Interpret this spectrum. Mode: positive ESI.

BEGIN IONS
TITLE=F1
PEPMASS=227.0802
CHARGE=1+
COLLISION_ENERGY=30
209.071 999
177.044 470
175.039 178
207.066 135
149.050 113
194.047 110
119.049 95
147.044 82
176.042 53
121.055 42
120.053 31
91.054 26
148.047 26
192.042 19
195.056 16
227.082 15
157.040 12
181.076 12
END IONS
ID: No annotation. tR 180 s.

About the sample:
Organism or sample type: Arabidopsis thaliana
Instrument: Thermo Q Exactive HF hybrid Orbitrap
Material: plant tissue
Method: HILIC amide, positive mode
Project: Arabidopsis Nit1 knockout metabolomics
